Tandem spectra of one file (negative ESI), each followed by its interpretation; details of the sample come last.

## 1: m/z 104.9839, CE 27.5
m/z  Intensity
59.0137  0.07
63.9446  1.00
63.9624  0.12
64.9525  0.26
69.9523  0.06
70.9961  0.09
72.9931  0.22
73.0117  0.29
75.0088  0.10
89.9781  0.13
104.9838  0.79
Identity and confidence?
Ion C3H5S2-, likely [M-H]- of C3H6S2; structure open. Confidence 0.99.
Candidates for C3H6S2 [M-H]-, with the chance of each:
3-methyldithietane, CC1CSS1: 18%
1-(disulfanyl)prop-1-ene, CC=CSS: 8%
3,3-dimethyldithiirane, CC1(C)SS1: 5%
3-ethyldithiirane, CCC1SS1: 4%
none of these: 65%
Annotated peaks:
m/z 64.9525 HS2-
m/z 70.9961 C3H3S-
m/z 73.0117 C3H5S-
m/z 104.9838 C3H5S2- precursor

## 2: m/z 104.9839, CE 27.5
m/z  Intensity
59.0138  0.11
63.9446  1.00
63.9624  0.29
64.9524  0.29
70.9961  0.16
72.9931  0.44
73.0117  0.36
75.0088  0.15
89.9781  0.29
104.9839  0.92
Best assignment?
Ion C3H5S2-, likely [M-H]- of C3H6S2; structure open. Confidence 0.99.
Candidates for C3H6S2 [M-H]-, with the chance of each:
3-methyldithietane, CC1CSS1: 18%
1-(disulfanyl)prop-1-ene, CC=CSS: 8%
3,3-dimethyldithiirane, CC1(C)SS1: 5%
3-ethyldithiirane, CCC1SS1: 4%
none of these: 65%
Annotated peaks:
m/z 64.9524 HS2-
m/z 70.9961 C3H3S-
m/z 73.0117 C3H5S-
m/z 104.9839 C3H5S2- precursor

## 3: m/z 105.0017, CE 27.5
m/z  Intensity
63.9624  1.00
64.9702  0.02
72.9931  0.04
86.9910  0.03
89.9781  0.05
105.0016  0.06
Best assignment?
Ion C3H5O2S-, likely [M-H]- of C3H6O2S; structure open. Confidence 1.00.
Candidates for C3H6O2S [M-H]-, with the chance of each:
(Methylthio)acetic acid, CSCC(=O)O: 44%
1-methylsulfonylethene, C=CS(C)(=O)=O: 4%
none of these: 52%

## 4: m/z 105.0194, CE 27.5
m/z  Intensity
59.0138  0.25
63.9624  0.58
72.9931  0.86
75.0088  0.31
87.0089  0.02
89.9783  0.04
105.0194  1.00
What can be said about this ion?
Ion formula C3H5O4-; adduct and structure open. Confidence 1.00.
Annotated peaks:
m/z 59.0138 C2H3O2-
m/z 72.9931 C2HO3-
m/z 75.0088 C2H3O3-
m/z 105.0194 C3H5O4- precursor

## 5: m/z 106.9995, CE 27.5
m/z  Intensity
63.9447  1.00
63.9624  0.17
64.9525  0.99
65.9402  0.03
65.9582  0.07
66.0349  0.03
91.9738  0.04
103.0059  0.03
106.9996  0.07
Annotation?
Ion C3H7S2-, likely [M-H]- of C3H8S2; structure open. Confidence 0.92.
Annotated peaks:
m/z 64.9525 HS2-
m/z 106.9996 C3H7S2- precursor

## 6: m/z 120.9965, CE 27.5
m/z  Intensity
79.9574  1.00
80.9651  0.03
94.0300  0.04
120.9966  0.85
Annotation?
Ion C3H5O3S-, likely [M-H]- of C3H6O3S; structure open. Confidence 1.00.
Candidates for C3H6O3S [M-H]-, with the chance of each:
1,3-Propane sultone, O=S1(=O)CCCO1: 32%
prop-1-ene-1-sulfonic acid, CC=CS(=O)(=O)O: 15%
cyclopropanesulfonic acid, O=S(=O)(O)C1CC1: 11%
none of these: 42%

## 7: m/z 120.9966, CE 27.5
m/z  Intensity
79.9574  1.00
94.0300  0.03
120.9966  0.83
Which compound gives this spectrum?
Ion C3H5O3S-, likely [M-H]- of C3H6O3S; structure open. Confidence 1.00.
Candidates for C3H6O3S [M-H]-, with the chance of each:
1,3-Propane sultone, O=S1(=O)CCCO1: 32%
prop-1-ene-1-sulfonic acid, CC=CS(=O)(=O)O: 15%
cyclopropanesulfonic acid, O=S(=O)(O)C1CC1: 11%
none of these: 42%

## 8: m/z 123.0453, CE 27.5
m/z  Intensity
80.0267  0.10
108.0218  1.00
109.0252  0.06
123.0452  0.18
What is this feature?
Ion C7H7O2-, likely [M-H]- of C7H8O2; structure open. Confidence 0.98.
Candidates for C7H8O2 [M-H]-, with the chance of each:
3-methoxyphenol, COc1cccc(O)c1: 34%
4-Methoxyphenol, COc1ccc(O)cc1: 11%
Guaiacol, COc1ccccc1O: 10%
none of these: 45%
Annotated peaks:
m/z 108.0218 C6H4O2-•
m/z 123.0452 C7H7O2- precursor

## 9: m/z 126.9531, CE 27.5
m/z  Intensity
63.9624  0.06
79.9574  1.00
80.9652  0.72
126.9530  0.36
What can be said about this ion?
Ion CH3O3S2-, likely [M-H]- of CH4O3S2; structure open. Confidence 0.99.
Candidates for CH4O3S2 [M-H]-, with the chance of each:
sulfanylmethanesulfonic acid, O=S(=O)(O)CS: 38%
sulfosulfanylmethane, CSS(=O)(=O)O: 37%
none of these: 25%
Annotated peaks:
m/z 80.9652 HO3S-
m/z 126.9530 CH3O3S2- precursor

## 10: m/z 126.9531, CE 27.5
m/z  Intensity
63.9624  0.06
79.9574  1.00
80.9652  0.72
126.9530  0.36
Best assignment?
Ion CH3O3S2-, likely [M-H]- of CH4O3S2; structure open. Confidence 0.99.
Candidates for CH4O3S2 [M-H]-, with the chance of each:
sulfanylmethanesulfonic acid, O=S(=O)(O)CS: 38%
sulfosulfanylmethane, CSS(=O)(=O)O: 37%
none of these: 25%
Annotated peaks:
m/z 80.9652 HO3S-
m/z 126.9530 CH3O3S2- precursor

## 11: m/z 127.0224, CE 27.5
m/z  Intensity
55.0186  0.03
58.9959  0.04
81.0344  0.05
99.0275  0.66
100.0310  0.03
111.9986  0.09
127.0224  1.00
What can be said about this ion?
Ion C6H7OS-, likely [M-H]- of C6H8OS; structure open. Confidence 0.88.
Annotated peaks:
m/z 58.9959 C2H3S-
m/z 81.0344 C5H5O-
m/z 99.0275 C5H7S-
m/z 111.9986 C5H4OS-•
m/z 127.0224 C6H7OS- precursor

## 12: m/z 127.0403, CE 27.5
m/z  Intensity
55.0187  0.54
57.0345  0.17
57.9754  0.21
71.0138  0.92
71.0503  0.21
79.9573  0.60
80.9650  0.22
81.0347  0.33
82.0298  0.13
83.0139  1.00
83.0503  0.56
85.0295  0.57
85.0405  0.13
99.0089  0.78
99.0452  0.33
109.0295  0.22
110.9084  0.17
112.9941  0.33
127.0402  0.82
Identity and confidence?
Ion formula C6H7O3-; adduct and structure open. Confidence 1.00.
Annotated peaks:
m/z 55.0187 C3H3O-
m/z 57.0345 C3H5O-
m/z 71.0138 C3H3O2-
m/z 71.0503 C4H7O-
m/z 81.0347 C5H5O-
m/z 83.0139 C4H3O2-
m/z 83.0503 C5H7O-
m/z 85.0295 C4H5O2-
m/z 99.0089 C4H3O3-
m/z 99.0452 C5H7O2-
m/z 109.0295 C6H5O2-
m/z 127.0402 C6H7O3- precursor

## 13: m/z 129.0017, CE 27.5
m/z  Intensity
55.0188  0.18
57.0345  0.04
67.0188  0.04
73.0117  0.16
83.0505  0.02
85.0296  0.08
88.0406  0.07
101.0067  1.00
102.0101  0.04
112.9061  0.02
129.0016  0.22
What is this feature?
Ion C5H5O2S-, likely [M-H]- of C5H6O2S; structure open. Confidence 0.98.
Candidates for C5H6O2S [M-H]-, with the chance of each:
CC1=CSC(O)C1=O (in silico): 14%
none of these: 86%
Annotated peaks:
m/z 55.0188 C3H3O-
m/z 67.0188 C4H3O-
m/z 73.0117 C3H5S-
m/z 85.0296 C4H5O2-
m/z 101.0067 C4H5OS-
m/z 129.0016 C5H5O2S- precursor

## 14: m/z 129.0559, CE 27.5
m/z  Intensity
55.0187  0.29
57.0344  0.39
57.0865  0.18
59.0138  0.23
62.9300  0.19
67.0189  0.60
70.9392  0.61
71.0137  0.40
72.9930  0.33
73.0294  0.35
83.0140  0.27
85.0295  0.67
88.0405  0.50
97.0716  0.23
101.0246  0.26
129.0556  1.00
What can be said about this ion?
Ion formula C6H9O3-; adduct and structure open. Confidence 0.98.
Annotated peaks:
m/z 55.0187 C3H3O-
m/z 57.0344 C3H5O-
m/z 59.0138 C2H3O2-
m/z 67.0189 C4H3O-
m/z 71.0137 C3H3O2-
m/z 72.9930 C2HO3-
m/z 73.0294 C3H5O2-
m/z 83.0140 C4H3O2-
m/z 85.0295 C4H5O2-
m/z 101.0246 C4H5O3-
m/z 129.0556 C6H9O3- precursor

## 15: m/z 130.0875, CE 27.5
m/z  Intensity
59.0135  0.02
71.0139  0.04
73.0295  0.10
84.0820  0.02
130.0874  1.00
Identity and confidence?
Ion formula C6H12NO2-; adduct and structure open. Confidence 1.00.
Annotated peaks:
m/z 59.0135 C2H3O2-
m/z 71.0139 C3H3O2-
m/z 73.0295 C3H5O2-
m/z 84.0820 C5H10N-
m/z 130.0874 C6H12NO2- precursor

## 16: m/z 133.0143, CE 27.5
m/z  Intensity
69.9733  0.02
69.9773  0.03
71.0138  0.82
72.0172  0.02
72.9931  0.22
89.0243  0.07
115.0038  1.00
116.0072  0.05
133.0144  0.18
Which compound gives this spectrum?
Ion formula C4H5O5-; adduct and structure open. Confidence 1.00.
Annotated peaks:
m/z 71.0138 C3H3O2-
m/z 72.9931 C2HO3-
m/z 89.0243 C3H5O3-
m/z 115.0038 C4H3O4-
m/z 133.0144 C4H5O5- precursor

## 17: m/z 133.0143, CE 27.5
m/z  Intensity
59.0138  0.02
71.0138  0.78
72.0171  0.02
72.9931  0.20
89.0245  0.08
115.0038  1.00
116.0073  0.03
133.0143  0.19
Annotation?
Ion formula C4H5O5-; adduct and structure open. Confidence 1.00.
Annotated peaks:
m/z 71.0138 C3H3O2-
m/z 72.9931 C2HO3-
m/z 89.0245 C3H5O3-
m/z 115.0038 C4H3O4-
m/z 133.0143 C4H5O5- precursor

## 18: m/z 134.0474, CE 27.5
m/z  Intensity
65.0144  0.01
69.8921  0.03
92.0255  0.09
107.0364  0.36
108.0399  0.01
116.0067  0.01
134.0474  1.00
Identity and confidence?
Ion formula C5H4N5-; adduct and structure open. Confidence 1.00.
Annotated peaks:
m/z 92.0255 C4H2N3-
m/z 107.0364 C4H3N4-
m/z 134.0474 C5H4N5- precursor

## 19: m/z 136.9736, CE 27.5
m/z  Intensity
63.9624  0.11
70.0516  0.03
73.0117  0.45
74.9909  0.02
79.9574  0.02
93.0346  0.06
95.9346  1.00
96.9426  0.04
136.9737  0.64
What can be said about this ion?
Ion C3H5O2S2-, likely [M-H]- of C3H6O2S2; structure open. Confidence 0.98.
Candidates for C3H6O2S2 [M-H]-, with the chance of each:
CC=CS(=O)(O)=S: 23%
O=S(O)(=S)C1CC1: 9%
C=C(C)S(=O)(O)=S (in silico): 4%
none of these: 64%
Annotated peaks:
m/z 73.0117 C3H5S-
m/z 96.9426 HO2S2-
m/z 136.9737 C3H5O2S2- precursor

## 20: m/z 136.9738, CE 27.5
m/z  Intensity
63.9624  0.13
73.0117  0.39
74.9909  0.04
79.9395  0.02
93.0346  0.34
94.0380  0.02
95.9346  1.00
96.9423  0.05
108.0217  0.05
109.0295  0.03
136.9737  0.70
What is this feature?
Ion C3H5O2S2-, likely [M-H]- of C3H6O2S2; structure open. Confidence 0.98.
Candidates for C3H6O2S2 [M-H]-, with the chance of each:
CC=CS(=O)(O)=S: 23%
O=S(O)(=S)C1CC1: 9%
C=C(C)S(=O)(O)=S (in silico): 4%
none of these: 64%
Annotated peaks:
m/z 73.0117 C3H5S-
m/z 96.9423 HO2S2-
m/z 136.9737 C3H5O2S2- precursor

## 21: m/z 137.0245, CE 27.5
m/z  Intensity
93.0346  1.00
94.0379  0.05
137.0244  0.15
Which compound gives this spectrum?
Ion C7H5O3-, likely [M-H]- of C7H6O3; structure open. Confidence 0.99.
Candidates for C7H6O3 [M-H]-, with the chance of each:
Salicylic acid, O=C(O)c1ccccc1O: 43%
4-oxocyclohexa-2,5-diene-1-carboxylic acid, O=C1C=CC(C(=O)O)C=C1: 12%
O=C(O)C1=CC(=CO)C=C1: 8%
3-hydroxybenzoic acid, O=C(O)c1cccc(O)c1: 7%
none of these: 30%
Annotated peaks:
m/z 93.0346 C6H5O-
m/z 137.0244 C7H5O3- precursor

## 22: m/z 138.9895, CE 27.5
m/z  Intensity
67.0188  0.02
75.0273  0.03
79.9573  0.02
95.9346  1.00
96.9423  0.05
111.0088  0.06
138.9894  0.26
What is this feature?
Ion C3H7O2S2-, likely [M-H]- of C3H8O2S2; structure open. Confidence 0.99.
Candidates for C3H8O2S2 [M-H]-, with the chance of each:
CCCS(=O)(O)=S: 47%
CC(C)S(=O)(O)=S: 7%
CCCO[SH](=O)=S: 5%
CC(C)O[SH](=O)=S: 3%
none of these: 38%
Annotated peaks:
m/z 96.9423 HO2S2-
m/z 138.9894 C3H7O2S2- precursor

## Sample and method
Species named by the depositors: Allium macrostemon
Mass spectrometer: Q Exactive
Project: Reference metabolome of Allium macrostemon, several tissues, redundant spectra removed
